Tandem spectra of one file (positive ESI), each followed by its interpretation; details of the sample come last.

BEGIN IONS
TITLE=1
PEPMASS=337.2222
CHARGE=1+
84.0807 85 C5H10N+
86.0600 88 C4H8NO+
86.0963 321 C5H12N+
110.0711 97 C5H8N3+
115.0864 128 C5H11N2O+
120.0805 161 C8H10N+
121.0841 60
127.0862 371 C6H11N2O+
129.1017 122 C6H13N2O+
136.0755 41 C8H10NO+
173.0920 58 C7H13N2O3+
183.1487 999 C10H19N2O+
195.1488 67 C11H19N2O+
211.1435 262 C11H19N2O2+
240.1697 43 C12H22N3O2+ loss of C5H7NO
250.1540 59 C13H20N3O2+ loss of C4H9NO
268.1648 501 C13H22N3O3+ loss of C4H7N
337.2216 240 C17H29N4O3+ (precursor)
END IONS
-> Best formula C17H28N4O3 as [M+H]+; not identified further. Eluted at 107 s.

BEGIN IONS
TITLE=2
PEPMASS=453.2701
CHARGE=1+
86.0600 46 C4H8NO+
86.0963 837 C5H12N+
116.0703 999 C5H10NO2+
120.0804 52 C8H10N+
197.1288 92 C10H17N2O2+
229.1545 52 C11H21N2O3+
END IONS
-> The ion is C22H37N4O6+. Confidence 0.99. Eluted at 158 s.

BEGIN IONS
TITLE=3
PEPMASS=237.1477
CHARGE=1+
81.0698 90 C6H9+
83.0854 116 C6H11+
95.0853 120 C7H11+
107.0853 370 C8H11+
109.1010 142 C8H13+
111.0439 88 C6H7O2+
119.0854 92 C9H11+
121.1008 180 C9H13+
123.0801 148 C8H11O+
125.0958 620 C8H13O+
133.1010 115 C10H13+
135.1166 94 C10H15+
137.0958 291 C9H13O+
139.0749 99 C8H11O2+ loss of C6H10O
149.1321 80 C11H17+ loss of C3H4O3
159.1165 264 C12H15+ loss of C2H6O3
161.0955 130 C11H13O+ loss of C3H8O2
161.1321 136 C12H17+ loss of C2H4O3
173.1322 74 C13H17+ loss of CH2O2 + H2O
177.1267 274 C12H17O+ loss of C2H4O2
179.1062 999 C11H15O2+ loss of C3H6O
191.1422 69 C13H19O+ loss of CH2O2
195.1376 105 C12H19O2+ loss of C2H2O
201.1267 149 C14H17O+ loss of 2 H2O
201.1632 68
219.1375 222 C14H19O2+ loss of H2O
219.1737 148
237.1484 166 C14H21O3+ (precursor)
END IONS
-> Ion C14H21O3+, likely [M+H]+ of C14H20O3; structure open. Confidence 0.77. Eluted at 233 s.
Ranked candidates for C14H20O3 [M+H]+: CC(=O)C=C(C)C12OOC(C=C1C)CC2(C)C: 34%; CC(=O)C=C(C)C12OC1(C)C1OC1CC2(C)C: 6%; CC(=O)CCCC(C)=CC1CC(C)=CC(=O)O1: 4%; not listed: 56%

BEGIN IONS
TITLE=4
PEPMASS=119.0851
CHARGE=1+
91.0541 999 C7H7+ loss of C2H4
119.0854 231 C9H11+ (precursor)
119.0890 187
END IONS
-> The ion is C9H11+. Confidence 1.00. Eluted at 364 s.

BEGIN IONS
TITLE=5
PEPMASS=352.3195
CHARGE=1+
79.0542 88 C6H7+
81.0699 600 C6H9+
83.0855 418 C6H11+
93.0696 80 C7H9+
95.0853 972 C7H11+
96.0886 63
97.0648 88 C6H9O+
97.1009 217 C7H13+
107.0850 78 C8H11+
109.1008 605 C8H13+
111.0801 80 C7H11O+
111.1164 66 C8H15+
119.0853 70 C9H11+
121.1008 253 C9H13+
123.1167 355 C9H15+
131.0850 65 C10H11+
133.1011 88 C10H13+
135.1167 189 C10H15+
137.1322 149 C10H17+
163.1479 67 C12H19+
173.1323 92 C13H17+
292.3002 338 C20H38N+ loss of C2H4O2
299.2731 64 C22H35+ loss of 2 H2O + NH3
307.2982 68 C21H39O+ loss of CH3NO
311.2381 78
317.2826 229 C22H37O+ loss of H2O + NH3
335.2933 999 C22H39O2+ loss of NH3
352.3211 394 C22H42NO2+ (precursor)
END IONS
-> The ion is C22H42NO2+. Confidence 1.00. Eluted at 368 s.

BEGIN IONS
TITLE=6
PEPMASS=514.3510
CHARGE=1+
89.0595 51
107.0489 377 C7H7O+
149.0593 783 C9H9O2+
163.1114 108 C11H15O+
205.1218 999 C13H17O2+
219.1739 470 C15H23O+
261.1843 49 C17H25O2+
297.1103 46
329.1375 126 C19H21O5+
385.2004 40 C23H29O5+
514.3443 41
END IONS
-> The ion is C31H48NO5+. Confidence 0.95. Eluted at 405 s.

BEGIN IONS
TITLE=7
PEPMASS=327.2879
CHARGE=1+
79.0542 130 C6H7+
81.0698 999 C6H9+
83.0854 717 C6H11+
90.9763 165
95.0852 838 C7H11+
97.0645 131 C6H9O+
97.1010 834 C7H13+
105.0697 134 C8H9+
107.0853 348 C8H11+
109.1008 574 C8H13+
111.1165 494 C8H15+
121.1004 312 C9H13+
123.0797 146 C8H11O+
123.1164 663 C9H15+
125.1320 141
133.1006 334 C10H13+
135.1165 235 C10H15+
137.1320 176 C10H17+
141.1269 846 C9H17O+
147.1161 194 C11H15+
149.1321 159 C11H17+
161.1321 203 C12H17+
175.1473 141 C13H19+
245.2256 557 C18H29+ loss of C2H10O3
253.2523 291
263.2356 576 C18H31O+ loss of C2H8O2
281.2455 241
299.2568 760
END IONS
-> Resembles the [M+H]+ spectrum of FA 18:2 ethyl ester (m/z 309.2788); the precursor differs by +H2O. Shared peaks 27, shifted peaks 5. That gives C20H39O3+. Likely change: water added: a hydrated form, or a less dehydrated ion of the same compound. Treat the relationship as a lead only. Eluted at 411 s.

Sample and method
Organism: Homo sapiens
Acquired on: Q Exactive
Preparation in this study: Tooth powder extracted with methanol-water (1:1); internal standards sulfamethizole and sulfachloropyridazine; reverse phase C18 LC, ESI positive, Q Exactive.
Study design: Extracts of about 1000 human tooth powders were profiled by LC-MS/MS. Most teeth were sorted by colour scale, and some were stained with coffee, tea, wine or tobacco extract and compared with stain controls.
Material: tooth powder
Extract: methanol-water (1:1)
Method: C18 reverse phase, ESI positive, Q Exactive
Clinical group: no disease reported
Study: phase2 1000 teeth
Tags: Teeth, Stains
Accession: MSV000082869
